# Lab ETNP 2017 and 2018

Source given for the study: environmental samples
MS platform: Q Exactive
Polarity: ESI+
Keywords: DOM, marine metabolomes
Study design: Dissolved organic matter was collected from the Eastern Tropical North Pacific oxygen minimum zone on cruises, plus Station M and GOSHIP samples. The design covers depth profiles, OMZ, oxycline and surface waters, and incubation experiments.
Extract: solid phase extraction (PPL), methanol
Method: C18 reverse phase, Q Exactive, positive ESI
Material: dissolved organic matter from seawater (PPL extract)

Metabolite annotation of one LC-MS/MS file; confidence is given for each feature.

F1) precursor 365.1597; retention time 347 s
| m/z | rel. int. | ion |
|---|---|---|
| 119.0858 | 164 | C9H11+ |
| 145.1013 | 168 | C11H13+ |
| 157.1015 | 252 | C12H13+ |
| 159.1171 | 172 | C12H15+ |
| 171.1171 | 220 | C13H15+ |
| 185.1327 | 223 | C14H17+ |
| 199.1123 | 210 | C14H15O+ |
| 213.1278 | 282 | C15H17O+ |
| 217.1220 | 184 | C14H17O2+ |
| 227.1076 | 195 | C15H15O2+ |
| 227.1439 | 166 | C16H19O+ |
| 231.1383 | 181 | C15H19O2+ |
| 241.1223 | 310 | C16H17O2+ |
| 245.1170 | 187 | C15H17O3+ |
| 255.1383 | 352 | C17H19O2+ |
| 257.1545 | 171 | C17H21O2+ |
| 259.1333 | 281 | C16H19O3+ |
| 273.1491 | 297 | C17H21O3+ (C2H4O4 lost) |
| 283.1335 | 304 | C18H19O3+ (CH6O4 lost) |
| 287.1283 | 250 | C17H19O4+ (C2H6O3 lost) |
| 301.1439 | 566 | C18H21O4+ (CH2O2 + H2O lost) |
| 305.1393 | 185 | C17H21O5+ (C2H4O2 lost) |
| 319.1550 | 415 | C18H23O5+ (CH2O2 lost) |
| 329.1390 | 361 | C19H21O5+ (2 H2O lost) |
| 329.1759 | 180 |  |
| 347.1497 | 601 | C19H23O6+ (H2O lost) |
| 347.1874 | 206 |  |
| 365.1593 | 999 | precursor |
ID: The ion is C19H25O7+.

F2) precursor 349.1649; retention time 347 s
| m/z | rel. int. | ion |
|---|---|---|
| 145.1011 | 185 | C11H13+ |
| 157.1015 | 280 | C12H13+ |
| 161.0962 | 199 | C11H13O+ |
| 171.1172 | 209 | C13H15+ |
| 187.1120 | 223 | C13H15O+ |
| 197.1332 | 215 | C15H17+ |
| 199.1119 | 180 | C14H15O+ |
| 211.1122 | 219 | C15H15O+ |
| 215.1062 | 232 | C14H15O2+ |
| 225.1283 | 194 | C16H17O+ |
| 229.1224 | 280 | C15H17O2+ |
| 239.1435 | 195 | C17H19O+ |
| 243.1386 | 311 | C16H19O2+ |
| 257.1179 | 251 | C16H17O3+ (C3H8O3 lost) |
| 257.1543 | 323 | C17H21O2+ (C2H4O4 lost) |
| 267.1386 | 257 | C18H19O2+ (CH6O4 lost) |
| 267.1709 | 183 |  |
| 271.1331 | 270 | C17H19O3+ (C2H6O3 lost) |
| 285.1133 | 192 | C17H17O4+ (C2H8O2 lost) |
| 285.1492 | 556 | C18H21O3+ (CH2O2 + H2O lost) |
| 285.1852 | 181 |  |
| 289.1442 | 217 | C17H21O4+ (C2H4O2 lost) |
| 303.1230 | 320 | C17H19O5+ (C2H6O lost) |
| 303.1596 | 422 | C18H23O4+ (CH2O2 lost) |
| 313.1440 | 396 | C19H21O4+ (2 H2O lost) |
| 331.1172 | 267 |  |
| 331.1548 | 722 | C19H23O5+ (H2O lost) |
| 349.1654 | 999 | precursor |
ID: The ion is C19H25O6+.

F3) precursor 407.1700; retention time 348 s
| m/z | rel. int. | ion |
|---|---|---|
| 105.0701 | 87 | C8H9+ |
| 119.0856 | 104 | C9H11+ |
| 169.1016 | 86 | C13H13+ |
| 171.1171 | 83 | C13H15+ |
| 173.0965 | 84 | C12H13O+ |
| 215.1073 | 86 | C14H15O2+ |
| 225.1279 | 86 | C16H17O+ |
| 227.1071 | 87 | C15H15O2+ |
| 237.1277 | 96 | C17H17O+ |
| 241.1233 | 145 | C16H17O2+ |
| 255.1375 | 122 | C17H19O2+ |
| 269.1176 | 96 | C17H17O3+ |
| 269.1542 | 98 | C18H21O2+ |
| 279.1383 | 92 | C19H19O2+ |
| 283.1331 | 132 | C18H19O3+ |
| 287.1284 | 91 | C17H19O4+ |
| 297.1494 | 161 | C19H21O3+ |
| 301.1440 | 120 | C18H21O4+ |
| 311.1277 | 96 | C19H19O4+ (C2H8O4 lost) |
| 315.1596 | 151 | C19H23O4+ (C2H4O4 lost) |
| 325.1440 | 156 | C20H21O4+ (CH6O4 lost) |
| 329.1394 | 129 | C19H21O5+ (C2H6O3 lost) |
| 343.1546 | 255 | C20H23O5+ (CH2O2 + H2O lost) |
| 343.1913 | 92 |  |
| 361.1661 | 147 | C20H25O6+ (CH2O2 lost) |
| 371.1494 | 183 | C21H23O6+ (2 H2O lost) |
| 389.1595 | 324 | C21H25O7+ (H2O lost) |
| 407.1699 | 999 | precursor |
ID: Ion C21H27O8+, likely [M+H]+ of C21H26O8; structure open.

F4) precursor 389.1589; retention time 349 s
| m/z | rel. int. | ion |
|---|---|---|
| 105.0699 | 37 | C8H9+ |
| 119.0855 | 42 | C9H11+ |
| 157.1017 | 48 | C12H13+ |
| 171.1167 | 45 | C13H15+ |
| 173.0966 | 39 | C12H13O+ |
| 177.0911 | 37 | C11H13O2+ |
| 183.1168 | 37 | C14H15+ |
| 211.1121 | 36 | C15H15O+ |
| 223.1120 | 44 | C16H15O+ |
| 237.1275 | 40 | C17H17O+ |
| 251.1069 | 36 | C17H15O2+ |
| 255.1383 | 42 | C17H19O2+ |
| 269.1541 | 45 | C18H21O2+ |
| 279.1387 | 39 | C19H19O2+ |
| 283.1334 | 60 | C18H19O3+ |
| 297.1490 | 67 | C19H21O3+ (C2H4O4 lost) |
| 325.1438 | 78 | C20H21O4+ (CH2O2 + H2O lost) |
| 325.1803 | 54 |  |
| 327.1581 | 50 |  |
| 329.1395 | 48 | C19H21O5+ (C2H4O2 lost) |
| 343.1539 | 76 | C20H23O5+ (CH2O2 lost) |
| 343.1912 | 53 |  |
| 353.1390 | 44 | C21H21O5+ (2 H2O lost) |
| 354.1632 | 43 |  |
| 357.1377 | 39 |  |
| 371.1486 | 144 | C21H23O6+ (H2O lost) |
| 371.1880 | 67 |  |
| 389.1587 | 999 | precursor |
ID: Best ion formula, uncertain: C21H25O7+. Another ion of the same compound would help confirm this.

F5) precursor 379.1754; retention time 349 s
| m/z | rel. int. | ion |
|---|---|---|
| 157.1014 | 246 | C12H13+ |
| 171.1168 | 247 | C13H15+ |
| 185.1328 | 246 | C14H17+ |
| 187.1119 | 256 | C13H15O+ |
| 199.1122 | 261 | C14H15O+ |
| 213.1276 | 238 | C15H17O+ |
| 227.1086 | 265 |  |
| 229.1225 | 279 | C15H17O2+ |
| 241.1228 | 287 | C16H17O2+ |
| 255.1022 | 264 |  |
| 255.1384 | 429 | C17H19O2+ |
| 269.1175 | 291 | C17H17O3+ |
| 269.1538 | 370 | C18H21O2+ |
| 273.1136 | 251 |  |
| 273.1463 | 260 |  |
| 283.1334 | 237 | C18H19O3+ (C2H8O4 lost) |
| 287.1284 | 311 | C17H19O4+ (C3H8O3 lost) |
| 287.1646 | 275 | C18H23O3+ (C2H4O4 lost) |
| 297.1488 | 551 | C19H21O3+ (CH6O4 lost) |
| 301.1440 | 286 | C18H21O4+ (C2H6O3 lost) |
| 315.1228 | 367 | C18H19O5+ (C2H8O2 lost) |
| 315.1595 | 782 | C19H23O4+ (CH2O2 + H2O lost) |
| 333.1333 | 375 | C18H21O6+ (C2H6O lost) |
| 333.1702 | 428 | C19H25O5+ (CH2O2 lost) |
| 343.1550 | 610 | C20H23O5+ (2 H2O lost) |
| 361.1276 | 556 |  |
| 361.1657 | 765 | C20H25O6+ (H2O lost) |
| 379.1760 | 999 | precursor |
ID: Ion C20H27O7+, likely [M+H]+ of C20H26O7; structure open.

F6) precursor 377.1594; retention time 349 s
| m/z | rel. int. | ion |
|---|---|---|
| 119.0858 | 76 | C9H11+ |
| 157.1016 | 88 | C12H13+ |
| 169.1010 | 81 | C13H13+ |
| 171.1169 | 79 | C13H15+ |
| 183.1171 | 76 | C14H15+ |
| 211.1122 | 83 | C15H15O+ |
| 225.1277 | 105 | C16H17O+ |
| 229.1231 | 87 | C15H17O2+ |
| 243.1381 | 98 | C16H19O2+ |
| 253.1224 | 91 | C17H17O2+ |
| 257.1173 | 82 | C16H17O3+ |
| 267.1382 | 122 | C18H19O2+ |
| 269.1539 | 73 | C18H21O2+ |
| 271.1331 | 138 | C17H19O3+ |
| 285.1489 | 146 | C18H21O3+ (C2H4O4 lost) |
| 295.1334 | 118 | C19H19O3+ (CH6O4 lost) |
| 299.1283 | 91 | C18H19O4+ (C2H6O3 lost) |
| 313.1439 | 238 | C19H21O4+ (CH2O2 + H2O lost) |
| 313.1802 | 76 |  |
| 315.1585 | 78 | C19H23O4+ (CH2O3 lost) |
| 317.1390 | 77 | C18H21O5+ (C2H4O2 lost) |
| 331.1547 | 212 | C19H23O5+ (CH2O2 lost) |
| 341.1392 | 157 | C20H21O5+ (2 H2O lost) |
| 341.1760 | 76 |  |
| 359.1112 | 73 |  |
| 359.1494 | 326 | C20H23O6+ (H2O lost) |
| 359.1870 | 86 |  |
| 377.1590 | 999 | precursor |
ID: The ion is C20H25O7+.

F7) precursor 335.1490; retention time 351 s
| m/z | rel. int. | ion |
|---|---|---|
| 119.0855 | 126 | C9H11+ |
| 145.1012 | 139 | C11H13+ |
| 157.1012 | 184 | C12H13+ |
| 159.1169 | 179 | C12H15+ |
| 171.1173 | 152 | C13H15+ |
| 173.0965 | 142 | C12H13O+ |
| 173.1330 | 120 | C13H17+ |
| 183.1171 | 129 | C14H15+ |
| 185.0966 | 119 | C13H13O+ |
| 185.1328 | 134 | C14H17+ |
| 187.1122 | 196 | C13H15O+ |
| 201.1272 | 135 | C14H17O+ |
| 211.1120 | 134 | C15H15O+ |
| 215.1062 | 167 | C14H15O2+ |
| 225.1278 | 192 | C16H17O+ |
| 229.1226 | 322 | C15H17O2+ |
| 243.1380 | 309 | C16H19O2+ (C2H4O4 lost) |
| 245.1541 | 119 | C16H21O2+ (C2H2O4 lost) |
| 257.1178 | 150 | C16H17O3+ (C2H6O3 lost) |
| 271.1336 | 418 | C17H19O3+ (CH2O2 + H2O lost) |
| 271.1693 | 178 |  |
| 275.1286 | 151 | C16H19O4+ (C2H4O2 lost) |
| 289.1442 | 440 | C17H21O4+ (CH2O2 lost) |
| 299.1281 | 251 | C18H19O4+ (2 H2O lost) |
| 299.1642 | 152 |  |
| 317.1392 | 536 | C18H21O5+ (H2O lost) |
| 317.1758 | 211 |  |
| 335.1488 | 999 | precursor |
ID: The ion is C18H23O6+.

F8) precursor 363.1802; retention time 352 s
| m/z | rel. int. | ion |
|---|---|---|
| 157.1014 | 263 | C12H13+ |
| 159.1169 | 265 | C12H15+ |
| 171.1168 | 319 | C13H15+ |
| 173.0963 | 265 | C12H13O+ |
| 183.1169 | 292 | C14H15+ |
| 197.1323 | 297 | C15H17+ |
| 211.1119 | 338 | C15H15O+ |
| 225.1279 | 316 | C16H17O+ |
| 229.1225 | 318 | C15H17O2+ |
| 243.1391 | 284 | C16H19O2+ |
| 253.1233 | 315 | C17H17O2+ |
| 257.1177 | 381 | C16H17O3+ |
| 257.1536 | 275 | C17H21O2+ |
| 271.1335 | 324 | C17H19O3+ (C3H8O3 lost) |
| 271.1667 | 258 |  |
| 281.1176 | 268 | C18H17O3+ (C2H10O3 lost) |
| 281.1507 | 288 |  |
| 285.1187 | 263 |  |
| 285.1494 | 270 | C18H21O3+ (C2H6O3 lost) |
| 299.1284 | 571 | C18H19O4+ (C2H8O2 lost) |
| 299.1650 | 520 | C19H23O3+ (CH2O2 + H2O lost) |
| 317.1389 | 533 | C18H21O5+ (C2H6O lost) |
| 317.1752 | 493 | C19H25O4+ (CH2O2 lost) |
| 327.1228 | 344 |  |
| 327.1596 | 386 | C20H23O4+ (2 H2O lost) |
| 345.1328 | 660 |  |
| 345.1708 | 709 | C20H25O5+ (H2O lost) |
| 363.1809 | 999 | precursor |
ID: Ion C20H27O6+, likely [M+H]+ of C20H26O6; structure open.

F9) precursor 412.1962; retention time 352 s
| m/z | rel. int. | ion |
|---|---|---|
| 171.1165 | 132 | C13H15+ |
| 211.1120 | 135 | C15H15O+ |
| 229.1232 | 144 | C15H17O2+ |
| 243.1377 | 167 | C16H19O2+ |
| 257.1170 | 132 |  |
| 257.1537 | 151 | C17H21O2+ |
| 271.1328 | 168 | C17H19O3+ |
| 275.1287 | 152 | C16H19O4+ |
| 285.1485 | 253 | C18H21O3+ |
| 289.1437 | 213 | C17H21O4+ |
| 299.1283 | 163 | C18H19O4+ |
| 303.1590 | 245 | C18H23O4+ |
| 313.1436 | 310 | C19H21O4+ (CH9NO4 lost) |
| 317.1391 | 283 | C18H21O5+ (C2H9NO3 lost) |
| 331.1170 | 129 | C18H19O6+ (C2H11NO2 lost) |
| 331.1541 | 667 | C19H23O5+ (CH7NO3 lost) |
| 335.1488 | 167 | C18H23O6+ (C2H7NO2 lost) |
| 341.1381 | 181 | C20H21O5+ (H9NO3 lost) |
| 345.1334 | 138 | C19H21O6+ (CH9NO2 lost) |
| 349.1648 | 391 | C19H25O6+ (CH5NO2 lost) |
| 359.1493 | 527 | C20H23O6+ (2 H2O + NH3 lost) |
| 359.1869 | 175 |  |
| 363.1450 | 128 | C19H23O7+ (CH7NO lost) |
| 371.1470 | 247 |  |
| 377.1211 | 170 |  |
| 377.1597 | 999 | C20H25O7+ (H2O + NH3 lost) |
| 377.1978 | 134 |  |
| 395.1713 | 564 | C20H27O8+ (NH3 lost) |
ID: Ion C20H30NO8+, likely [M+NH4]+ of C20H26O8; structure open.

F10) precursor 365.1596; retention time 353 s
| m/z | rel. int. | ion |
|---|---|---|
| 107.0855 | 185 | C8H11+ |
| 145.1013 | 188 | C11H13+ |
| 157.1014 | 206 | C12H13+ |
| 171.1167 | 229 | C13H15+ |
| 173.0962 | 184 | C12H13O+ |
| 183.1161 | 189 | C14H15+ |
| 185.1325 | 183 | C14H17+ |
| 187.1116 | 198 | C13H15O+ |
| 199.1114 | 221 | C14H15O+ |
| 213.1275 | 207 | C15H17O+ |
| 227.1071 | 195 | C15H15O2+ |
| 227.1428 | 185 | C16H19O+ |
| 231.1372 | 177 | C15H19O2+ |
| 241.1226 | 274 | C16H17O2+ |
| 255.1383 | 318 | C17H19O2+ |
| 259.1324 | 278 | C16H19O3+ |
| 273.1489 | 262 | C17H21O3+ (C2H4O4 lost) |
| 283.1332 | 279 | C18H19O3+ (CH6O4 lost) |
| 287.1277 | 243 | C17H19O4+ (C2H6O3 lost) |
| 301.1436 | 532 | C18H21O4+ (CH2O2 + H2O lost) |
| 301.1793 | 197 |  |
| 305.1389 | 170 | C17H21O5+ (C2H4O2 lost) |
| 319.1544 | 423 | C18H23O5+ (CH2O2 lost) |
| 329.1384 | 337 | C19H21O5+ (2 H2O lost) |
| 329.1750 | 197 |  |
| 347.1493 | 679 | C19H23O6+ (H2O lost) |
| 347.1864 | 193 |  |
| 365.1588 | 999 | precursor |
ID: The ion is C19H25O7+.

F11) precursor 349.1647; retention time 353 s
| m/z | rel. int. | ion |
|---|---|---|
| 157.1012 | 204 | C12H13+ |
| 159.0802 | 154 | C11H11O+ |
| 159.1165 | 160 | C12H15+ |
| 171.1166 | 219 | C13H15+ |
| 173.0963 | 174 | C12H13O+ |
| 183.1166 | 174 | C14H15+ |
| 187.1117 | 182 | C13H15O+ |
| 197.1330 | 164 | C15H17+ |
| 199.1120 | 154 | C14H15O+ |
| 201.1274 | 171 | C14H17O+ |
| 215.1065 | 175 | C14H15O2+ |
| 225.1279 | 191 | C16H17O+ |
| 229.1225 | 208 | C15H17O2+ |
| 239.1437 | 221 | C17H19O+ |
| 243.1379 | 285 | C16H19O2+ |
| 257.1182 | 151 | C16H17O3+ (C3H8O3 lost) |
| 257.1535 | 286 | C17H21O2+ (C2H4O4 lost) |
| 267.1381 | 225 | C18H19O2+ (CH6O4 lost) |
| 271.1333 | 223 | C17H19O3+ (C2H6O3 lost) |
| 285.1129 | 158 | C17H17O4+ (C2H8O2 lost) |
| 285.1487 | 519 | C18H21O3+ (CH2O2 + H2O lost) |
| 289.1436 | 204 | C17H21O4+ (C2H4O2 lost) |
| 303.1223 | 182 | C17H19O5+ (C2H6O lost) |
| 303.1593 | 429 | C18H23O4+ (CH2O2 lost) |
| 313.1438 | 286 | C19H21O4+ (2 H2O lost) |
| 331.1171 | 250 |  |
| 331.1542 | 621 | C19H23O5+ (H2O lost) |
| 349.1647 | 999 | precursor |
ID: The ion is C19H25O6+.

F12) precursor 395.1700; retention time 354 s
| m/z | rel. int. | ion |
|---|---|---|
| 157.1010 | 222 | C12H13+ |
| 159.0803 | 203 | C11H11O+ |
| 171.1168 | 224 | C13H15+ |
| 173.0958 | 221 | C12H13O+ |
| 185.0962 | 208 | C13H13O+ |
| 201.0910 | 232 | C13H13O2+ |
| 203.1064 | 210 | C13H15O2+ |
| 215.1078 | 223 | C14H15O2+ |
| 225.1275 | 235 | C16H17O+ |
| 229.1222 | 246 | C15H17O2+ |
| 243.1378 | 256 | C16H19O2+ |
| 253.1230 | 225 | C17H17O2+ |
| 257.1533 | 263 | C17H21O2+ |
| 267.1385 | 221 | C18H19O2+ |
| 271.1330 | 430 | C17H19O3+ |
| 285.1123 | 211 | C17H17O4+ |
| 285.1488 | 341 | C18H21O3+ |
| 289.1434 | 251 | C17H21O4+ |
| 299.1274 | 294 | C18H19O4+ (C2H8O4 lost) |
| 303.1236 | 252 | C17H19O5+ (C3H8O3 lost) |
| 303.1596 | 291 | C18H23O4+ (C2H4O4 lost) |
| 313.1437 | 533 | C19H21O4+ (CH6O4 lost) |
| 317.1392 | 241 | C18H21O5+ (C2H6O3 lost) |
| 331.1542 | 594 | C19H23O5+ (CH2O2 + H2O lost) |
| 349.1649 | 354 | C19H25O6+ (CH2O2 lost) |
| 359.1490 | 451 | C20H23O6+ (2 H2O lost) |
| 377.1588 | 622 | C20H25O7+ (H2O lost) |
| 395.1693 | 999 | precursor |
ID: The ion is C20H27O8+.

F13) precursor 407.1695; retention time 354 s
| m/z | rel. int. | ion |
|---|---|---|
| 107.0858 | 81 | C8H11+ |
| 109.0650 | 87 | C7H9O+ |
| 119.0853 | 104 | C9H11+ |
| 133.1016 | 81 | C10H13+ |
| 171.1169 | 95 | C13H15+ |
| 189.0918 | 80 | C12H13O2+ |
| 213.1275 | 84 | C15H17O+ |
| 215.1064 | 80 | C14H15O2+ |
| 227.1076 | 86 | C15H15O2+ |
| 241.1227 | 92 | C16H17O2+ |
| 269.1181 | 103 | C17H17O3+ |
| 269.1534 | 98 | C18H21O2+ |
| 283.1331 | 140 | C18H19O3+ |
| 297.1489 | 138 | C19H21O3+ |
| 301.1435 | 119 | C18H21O4+ |
| 311.1278 | 106 | C19H19O4+ (C2H8O4 lost) |
| 315.1594 | 109 | C19H23O4+ (C2H4O4 lost) |
| 325.1437 | 155 | C20H21O4+ (CH6O4 lost) |
| 329.1392 | 92 | C19H21O5+ (C2H6O3 lost) |
| 343.1543 | 236 | C20H23O5+ (CH2O2 + H2O lost) |
| 343.1905 | 87 |  |
| 347.1499 | 83 | C19H23O6+ (C2H4O2 lost) |
| 361.1655 | 163 | C20H25O6+ (CH2O2 lost) |
| 371.1488 | 201 | C21H23O6+ (2 H2O lost) |
| 375.1449 | 94 | C20H23O7+ (CH4O lost) |
| 389.1587 | 302 | C21H25O7+ (H2O lost) |
| 389.2084 | 92 |  |
| 407.1691 | 999 | precursor |
ID: Ion C21H27O8+, likely [M+H]+ of C21H26O8; structure open.

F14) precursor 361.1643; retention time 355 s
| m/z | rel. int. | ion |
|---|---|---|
| 107.0856 | 74 | C8H11+ |
| 119.0857 | 93 | C9H11+ |
| 157.1010 | 94 | C12H13+ |
| 171.1171 | 76 | C13H15+ |
| 173.0963 | 87 | C12H13O+ |
| 183.1169 | 69 | C14H15+ |
| 195.1170 | 71 | C15H15+ |
| 197.1322 | 72 | C15H17+ |
| 199.1123 | 87 | C14H15O+ |
| 209.1323 | 97 | C16H17+ |
| 211.1103 | 78 |  |
| 227.1072 | 73 | C15H15O2+ |
| 237.1276 | 71 | C17H17O+ |
| 241.1233 | 108 | C16H17O2+ |
| 251.1445 | 78 |  |
| 255.1382 | 133 | C17H19O2+ |
| 269.1174 | 69 | C17H17O3+ (C3H8O3 lost) |
| 269.1540 | 148 | C18H21O2+ (C2H4O4 lost) |
| 273.1484 | 81 | C17H21O3+ (C3H4O3 lost) |
| 283.1330 | 107 | C18H19O3+ (C2H6O3 lost) |
| 297.1486 | 222 | C19H21O3+ (CH2O2 + H2O lost) |
| 301.1440 | 104 | C18H21O4+ (C2H4O2 lost) |
| 315.1231 | 85 | C18H19O5+ (C2H6O lost) |
| 315.1593 | 205 | C19H23O4+ (CH2O2 lost) |
| 325.1444 | 126 | C20H21O4+ (2 H2O lost) |
| 343.1172 | 90 |  |
| 343.1546 | 311 | C20H23O5+ (H2O lost) |
| 361.1645 | 999 | precursor |
ID: The ion is C20H25O6+.

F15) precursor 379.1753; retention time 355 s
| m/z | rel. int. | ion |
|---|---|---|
| 171.1167 | 221 | C13H15+ |
| 173.0960 | 171 | C12H13O+ |
| 199.1124 | 179 | C14H15O+ |
| 213.0920 | 164 | C14H13O2+ |
| 215.1075 | 161 | C14H15O2+ |
| 227.1072 | 239 | C15H15O2+ |
| 229.1229 | 161 | C15H17O2+ |
| 241.1225 | 187 | C16H17O2+ |
| 255.1017 | 165 |  |
| 255.1384 | 274 | C17H19O2+ |
| 259.1331 | 171 | C16H19O3+ |
| 269.1199 | 178 |  |
| 269.1534 | 285 | C18H21O2+ |
| 273.1485 | 212 | C17H21O3+ |
| 283.1326 | 186 | C18H19O3+ (C2H8O4 lost) |
| 287.1284 | 242 | C17H19O4+ (C3H8O3 lost) |
| 287.1637 | 207 | C18H23O3+ (C2H4O4 lost) |
| 297.1485 | 330 | C19H21O3+ (CH6O4 lost) |
| 301.1439 | 244 | C18H21O4+ (C2H6O3 lost) |
| 315.1220 | 194 | C18H19O5+ (C2H8O2 lost) |
| 315.1591 | 490 | C19H23O4+ (CH2O2 + H2O lost) |
| 319.1558 | 182 |  |
| 333.1332 | 164 | C18H21O6+ (C2H6O lost) |
| 333.1698 | 279 | C19H25O5+ (CH2O2 lost) |
| 343.1538 | 368 | C20H23O5+ (2 H2O lost) |
| 361.1269 | 241 |  |
| 361.1648 | 522 | C20H25O6+ (H2O lost) |
| 379.1752 | 999 | precursor |
ID: Ion C20H27O7+, likely [M+H]+ of C20H26O7; structure open.

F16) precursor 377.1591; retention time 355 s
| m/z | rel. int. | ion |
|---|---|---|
| 157.1013 | 82 | C12H13+ |
| 171.1168 | 80 | C13H15+ |
| 173.0965 | 75 | C12H13O+ |
| 183.1168 | 85 | C14H15+ |
| 185.0963 | 74 | C13H13O+ |
| 197.0967 | 72 | C14H13O+ |
| 211.1123 | 85 | C15H15O+ |
| 225.1276 | 92 | C16H17O+ |
| 229.1221 | 86 | C15H17O2+ |
| 239.1078 | 76 | C16H15O2+ |
| 243.1381 | 101 | C16H19O2+ |
| 253.1229 | 123 | C17H17O2+ |
| 257.1540 | 77 | C17H21O2+ |
| 267.1380 | 120 | C18H19O2+ |
| 269.1540 | 75 | C18H21O2+ |
| 271.1331 | 107 | C17H19O3+ |
| 285.1487 | 147 | C18H21O3+ (C2H4O4 lost) |
| 295.1330 | 92 | C19H19O3+ (CH6O4 lost) |
| 299.1275 | 120 | C18H19O4+ (C2H6O3 lost) |
| 313.1433 | 203 | C19H21O4+ (CH2O2 + H2O lost) |
| 313.1799 | 87 |  |
| 317.1389 | 105 | C18H21O5+ (C2H4O2 lost) |
| 331.1542 | 208 | C19H23O5+ (CH2O2 lost) |
| 341.1388 | 184 | C20H21O5+ (2 H2O lost) |
| 341.1763 | 71 |  |
| 359.1488 | 351 | C20H23O6+ (H2O lost) |
| 359.1872 | 101 |  |
| 377.1582 | 999 | precursor |
ID: The ion is C20H25O7+.

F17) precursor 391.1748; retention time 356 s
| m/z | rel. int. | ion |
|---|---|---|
| 149.0235 | 999 | C8H5O3+ |
| 167.0339 | 90 | C8H7O4+ |
| 171.1170 | 42 | C13H15+ |
| 253.1236 | 43 |  |
| 267.1391 | 47 | C18H19O2+ |
| 281.1534 | 50 | C19H21O2+ |
| 285.1488 | 44 | C18H21O3+ |
| 299.1285 | 46 | C18H19O4+ (C3H8O3 lost) |
| 299.1589 | 47 |  |
| 309.1483 | 46 | C20H21O3+ (CH6O4 lost) |
| 313.1443 | 54 | C19H21O4+ (C2H6O3 lost) |
| 327.1219 | 41 |  |
| 327.1595 | 91 | C20H23O4+ (CH2O2 + H2O lost) |
| 345.1321 | 42 |  |
| 345.1702 | 86 | C20H25O5+ (CH2O2 lost) |
| 355.1542 | 61 | C21H23O5+ (2 H2O lost) |
| 373.1231 | 60 |  |
| 373.1648 | 116 | C21H25O6+ (H2O lost) |
| 391.1752 | 359 | precursor |
ID: The ion is C21H27O7+.

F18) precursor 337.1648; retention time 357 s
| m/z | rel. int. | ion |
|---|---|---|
| 119.0857 | 309 | C9H11+ |
| 133.1012 | 333 | C10H13+ |
| 145.1016 | 360 | C11H13+ |
| 157.1009 | 302 | C12H13+ |
| 159.1170 | 330 | C12H15+ |
| 171.1165 | 360 | C13H15+ |
| 173.0962 | 388 | C12H13O+ |
| 185.1323 | 373 | C14H17+ |
| 187.1120 | 303 | C13H15O+ |
| 203.1063 | 288 | C13H15O2+ |
| 213.1272 | 408 | C15H17O+ |
| 217.1224 | 328 | C14H17O2+ |
| 227.1427 | 374 | C16H19O+ |
| 231.1023 | 264 | C14H15O3+ |
| 231.1380 | 548 | C15H19O2+ |
| 245.1176 | 371 | C15H17O3+ (C3H8O3 lost) |
| 245.1542 | 469 | C16H21O2+ (C2H4O4 lost) |
| 255.1384 | 427 | C17H19O2+ (CH6O4 lost) |
| 259.1326 | 434 | C16H19O3+ (C2H6O3 lost) |
| 273.1130 | 287 | C16H17O4+ (C2H8O2 lost) |
| 273.1488 | 939 | C17H21O3+ (CH2O2 + H2O lost) |
| 277.1446 | 284 | C16H21O4+ (C2H4O2 lost) |
| 291.1230 | 368 | C16H19O5+ (C2H6O lost) |
| 291.1595 | 452 | C17H23O4+ (CH2O2 lost) |
| 301.1440 | 681 | C18H21O4+ (2 H2O lost) |
| 319.1175 | 275 |  |
| 319.1547 | 999 | C18H23O5+ (H2O lost) |
| 337.1650 | 965 | precursor |
ID: Ion C18H25O6+, likely [M+H]+ of C18H24O6; structure open.

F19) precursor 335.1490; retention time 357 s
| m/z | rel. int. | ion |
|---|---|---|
| 119.0857 | 150 | C9H11+ |
| 145.1014 | 155 | C11H13+ |
| 157.1014 | 202 | C12H13+ |
| 159.1167 | 142 | C12H15+ |
| 161.0963 | 138 | C11H13O+ |
| 171.1169 | 161 | C13H15+ |
| 173.0967 | 152 | C12H13O+ |
| 183.1169 | 165 | C14H15+ |
| 185.1324 | 166 | C14H17+ |
| 187.1118 | 207 | C13H15O+ |
| 201.1274 | 184 | C14H17O+ |
| 215.1066 | 211 | C14H15O2+ |
| 225.1277 | 154 | C16H17O+ |
| 227.1438 | 150 | C16H19O+ |
| 229.1224 | 233 | C15H17O2+ |
| 243.1384 | 318 | C16H19O2+ (C2H4O4 lost) |
| 247.1336 | 139 | C15H19O3+ (C3H4O3 lost) |
| 257.1169 | 190 | C16H17O3+ (C2H6O3 lost) |
| 271.1333 | 417 | C17H19O3+ (CH2O2 + H2O lost) |
| 271.1694 | 193 |  |
| 275.1284 | 199 | C16H19O4+ (C2H4O2 lost) |
| 289.1437 | 412 | C17H21O4+ (CH2O2 lost) |
| 289.1800 | 137 |  |
| 299.1279 | 256 | C18H19O4+ (2 H2O lost) |
| 299.1645 | 211 |  |
| 317.1392 | 504 | C18H21O5+ (H2O lost) |
| 317.1758 | 250 |  |
| 335.1487 | 999 | precursor |
ID: The ion is C18H23O6+.

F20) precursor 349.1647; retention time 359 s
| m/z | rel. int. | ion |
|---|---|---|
| 157.1014 | 210 | C12H13+ |
| 161.0961 | 158 | C11H13O+ |
| 169.1010 | 161 | C13H13+ |
| 171.1170 | 224 | C13H15+ |
| 173.0962 | 191 | C12H13O+ |
| 183.1166 | 171 | C14H15+ |
| 185.1323 | 169 | C14H17+ |
| 187.1119 | 182 | C13H15O+ |
| 197.1324 | 206 | C15H17+ |
| 211.1114 | 168 | C15H15O+ |
| 215.1074 | 223 | C14H15O2+ |
| 225.1283 | 190 | C16H17O+ |
| 229.1222 | 204 | C15H17O2+ |
| 239.1435 | 208 | C17H19O+ |
| 243.1380 | 294 | C16H19O2+ |
| 257.1168 | 173 | C16H17O3+ (C3H8O3 lost) |
| 257.1538 | 337 | C17H21O2+ (C2H4O4 lost) |
| 267.1381 | 179 | C18H19O2+ (CH6O4 lost) |
| 271.1332 | 255 | C17H19O3+ (C2H6O3 lost) |
| 285.1485 | 538 | C18H21O3+ (CH2O2 + H2O lost) |
| 289.1445 | 165 | C17H21O4+ (C2H4O2 lost) |
| 303.1227 | 210 | C17H19O5+ (C2H6O lost) |
| 303.1592 | 525 | C18H23O4+ (CH2O2 lost) |
| 313.1440 | 326 | C19H21O4+ (2 H2O lost) |
| 331.1167 | 223 |  |
| 331.1546 | 734 | C19H23O5+ (H2O lost) |
| 331.1915 | 156 |  |
| 349.1649 | 999 | precursor |
ID: The ion is C19H25O6+.

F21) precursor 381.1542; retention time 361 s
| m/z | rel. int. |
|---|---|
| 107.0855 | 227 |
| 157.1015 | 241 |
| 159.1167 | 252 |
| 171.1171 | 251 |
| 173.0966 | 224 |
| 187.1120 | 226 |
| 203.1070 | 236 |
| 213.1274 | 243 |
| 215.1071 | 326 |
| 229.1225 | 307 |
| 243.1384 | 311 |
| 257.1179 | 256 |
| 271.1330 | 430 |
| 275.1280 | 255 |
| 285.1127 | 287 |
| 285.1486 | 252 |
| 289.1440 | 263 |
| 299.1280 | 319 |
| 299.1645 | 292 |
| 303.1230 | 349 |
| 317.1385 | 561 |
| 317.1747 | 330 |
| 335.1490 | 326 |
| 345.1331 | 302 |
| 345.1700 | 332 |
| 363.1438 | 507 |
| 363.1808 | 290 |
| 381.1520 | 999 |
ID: Unassigned.

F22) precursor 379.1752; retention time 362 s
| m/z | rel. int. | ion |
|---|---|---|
| 119.0858 | 176 | C9H11+ |
| 157.1013 | 209 | C12H13+ |
| 171.1171 | 220 | C13H15+ |
| 183.1168 | 172 | C14H15+ |
| 199.1123 | 194 | C14H15O+ |
| 213.1276 | 189 | C15H17O+ |
| 227.1070 | 193 | C15H15O2+ |
| 227.1431 | 192 | C16H19O+ |
| 229.1232 | 176 | C15H17O2+ |
| 241.1225 | 198 | C16H17O2+ |
| 255.1378 | 307 | C17H19O2+ |
| 269.1539 | 353 | C18H21O2+ |
| 271.1685 | 198 |  |
| 273.1486 | 261 | C17H21O3+ |
| 283.1332 | 212 | C18H19O3+ (C2H8O4 lost) |
| 287.1283 | 196 | C17H19O4+ (C3H8O3 lost) |
| 287.1640 | 223 | C18H23O3+ (C2H4O4 lost) |
| 297.1488 | 313 | C19H21O3+ (CH6O4 lost) |
| 301.1442 | 263 | C18H21O4+ (C2H6O3 lost) |
| 315.1233 | 211 | C18H19O5+ (C2H8O2 lost) |
| 315.1592 | 476 | C19H23O4+ (CH2O2 + H2O lost) |
| 319.1550 | 179 | C18H23O5+ (C2H4O2 lost) |
| 333.1331 | 179 | C18H21O6+ (C2H6O lost) |
| 333.1702 | 317 | C19H25O5+ (CH2O2 lost) |
| 343.1541 | 504 | C20H23O5+ (2 H2O lost) |
| 361.1269 | 278 |  |
| 361.1652 | 571 | C20H25O6+ (H2O lost) |
| 379.1753 | 999 | precursor |
ID: The ion is C20H27O7+.
